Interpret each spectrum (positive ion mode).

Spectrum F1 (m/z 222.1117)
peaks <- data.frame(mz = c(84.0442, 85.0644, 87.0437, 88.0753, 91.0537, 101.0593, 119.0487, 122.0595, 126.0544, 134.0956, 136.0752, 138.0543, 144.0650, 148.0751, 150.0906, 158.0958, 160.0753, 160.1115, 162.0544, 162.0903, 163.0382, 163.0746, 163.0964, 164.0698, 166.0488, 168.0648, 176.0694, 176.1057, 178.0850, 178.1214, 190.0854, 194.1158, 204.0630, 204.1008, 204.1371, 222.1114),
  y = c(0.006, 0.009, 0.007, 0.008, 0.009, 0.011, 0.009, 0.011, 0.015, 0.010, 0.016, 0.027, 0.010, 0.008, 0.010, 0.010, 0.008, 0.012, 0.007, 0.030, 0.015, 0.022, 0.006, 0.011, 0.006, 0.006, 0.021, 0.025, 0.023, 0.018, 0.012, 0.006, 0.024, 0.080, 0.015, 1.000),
  ion = c("C4H6NO+", "C5H9O+", "C4H7O2+", "C4H10NO+", "C7H7+", "C5H9O2+", "C8H7O+", "C7H8NO+", "C6H8NO2+", "C9H12N+", "C8H10NO+", "C7H8NO2+", "C6H10NO3+", "C9H10NO+", "C9H12NO+", "C11H12N+", "C10H10NO+", "C11H14N+", "C9H8NO2+", "C10H12NO+", "C9H7O3+", "C10H11O2+", NA, "C9H10NO2+", "C8H8NO3+", "C8H10NO3+", "C10H10NO2+", "C11H14NO+", "C10H12NO2+", "C11H16NO+", "C11H12NO2+", "C11H16NO2+", NA, "C12H14NO2+", NA, "precursor"))
C12H16NO3+; most likely C12H15NO3 as [M+H]+. No structure assigned. RT 0.6 min.

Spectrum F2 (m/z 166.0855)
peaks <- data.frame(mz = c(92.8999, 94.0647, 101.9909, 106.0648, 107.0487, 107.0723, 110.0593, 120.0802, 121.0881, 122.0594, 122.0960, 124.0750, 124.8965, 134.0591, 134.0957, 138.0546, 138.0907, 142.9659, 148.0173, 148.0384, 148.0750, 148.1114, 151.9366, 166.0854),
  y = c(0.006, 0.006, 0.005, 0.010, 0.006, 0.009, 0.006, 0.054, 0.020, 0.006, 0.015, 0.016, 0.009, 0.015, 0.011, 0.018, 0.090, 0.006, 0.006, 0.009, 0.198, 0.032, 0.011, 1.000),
  ion = c(NA, NA, NA, "C7H8N+", NA, NA, NA, "C8H10N+", "C8H11N+•", NA, "C8H12N+", "C7H10NO+", NA, "C8H8NO+", NA, "C7H8NO2+", "C8H12NO+", NA, NA, NA, "C9H10NO+", NA, NA, "precursor"))
Composition C9H12NO2+; not identified further. RT 0.7 min.

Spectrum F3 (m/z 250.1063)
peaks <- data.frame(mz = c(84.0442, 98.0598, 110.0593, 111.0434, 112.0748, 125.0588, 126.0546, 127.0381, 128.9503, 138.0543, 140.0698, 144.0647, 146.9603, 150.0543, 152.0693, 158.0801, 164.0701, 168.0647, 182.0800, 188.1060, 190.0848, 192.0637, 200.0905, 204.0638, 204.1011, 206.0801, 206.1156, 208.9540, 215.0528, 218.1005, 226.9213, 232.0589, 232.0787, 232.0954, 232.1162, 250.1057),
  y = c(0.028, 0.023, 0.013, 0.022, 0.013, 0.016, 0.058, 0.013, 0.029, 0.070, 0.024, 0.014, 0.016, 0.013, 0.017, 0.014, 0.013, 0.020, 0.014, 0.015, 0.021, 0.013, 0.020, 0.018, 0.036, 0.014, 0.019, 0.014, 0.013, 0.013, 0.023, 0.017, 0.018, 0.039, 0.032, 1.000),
  ion = c("C4H6NO+", "C5H8NO+", "C6H8NO+", "C6H7O2+", "C6H10NO+", "C7H9O2+", "C6H8NO2+", "C6H7O3+", NA, "C7H8NO2+", "C7H10NO2+", "C6H10NO3+", NA, "C8H8NO2+", "C8H10NO2+", "C7H12NO3+", "C9H10NO2+", "C8H10NO3+", "C9H12NO3+", "C12H14NO+", "C11H12NO2+", NA, "C9H14NO4+", "C11H10NO3+", "C12H14NO2+", "C11H12NO3+", NA, NA, NA, NA, NA, NA, NA, "C13H14NO3+", NA, "precursor"))
Composition C13H16NO4+; not identified further. RT 0.8 min.

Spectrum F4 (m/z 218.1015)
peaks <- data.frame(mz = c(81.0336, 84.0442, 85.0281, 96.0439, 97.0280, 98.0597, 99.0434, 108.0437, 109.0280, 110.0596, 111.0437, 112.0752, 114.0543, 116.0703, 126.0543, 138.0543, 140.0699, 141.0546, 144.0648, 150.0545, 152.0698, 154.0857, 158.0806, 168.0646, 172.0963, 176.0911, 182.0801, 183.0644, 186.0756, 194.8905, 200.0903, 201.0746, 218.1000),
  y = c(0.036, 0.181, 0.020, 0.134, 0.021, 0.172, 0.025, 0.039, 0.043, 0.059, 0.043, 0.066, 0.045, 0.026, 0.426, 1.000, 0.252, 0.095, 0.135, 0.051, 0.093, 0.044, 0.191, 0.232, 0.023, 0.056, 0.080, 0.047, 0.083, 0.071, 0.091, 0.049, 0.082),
  ion = c(NA, "C4H6NO+", NA, "C5H6NO+", NA, "C5H8NO+", NA, NA, "C6H5O2+", "C6H8NO+", "C6H7O2+", "C6H10NO+", "C5H8NO2+", NA, "C6H8NO2+", "C7H8NO2+", "C7H10NO2+", "C7H9O3+", "C6H10NO3+", "C8H8NO2+", "C8H10NO2+", "C8H12NO2+", "C7H12NO3+", "C8H10NO3+", NA, "C7H14NO4+", "C9H12NO3+", "C9H11O4+", "C8H12NO4+", NA, "C9H14NO4+", "C9H13O5+", "precursor"))
Composition C9H16NO5+; not identified further. Likely class: Organooxygen compounds. RT 0.8 min.

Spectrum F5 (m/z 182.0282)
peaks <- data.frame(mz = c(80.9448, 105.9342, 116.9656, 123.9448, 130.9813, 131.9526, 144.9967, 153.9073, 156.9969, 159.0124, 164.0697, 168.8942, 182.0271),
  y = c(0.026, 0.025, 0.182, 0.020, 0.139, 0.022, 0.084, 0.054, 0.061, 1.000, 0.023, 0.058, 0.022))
Unassigned. RT 0.8 min.

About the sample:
Source given for the study: environmental samples
Instrument: Q Exactive
Material: soil dissolved organic matter
Extract: solid phase extraction (PPL), methanol
Method: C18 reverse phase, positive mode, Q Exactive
Title: Soil DOM
Keywords: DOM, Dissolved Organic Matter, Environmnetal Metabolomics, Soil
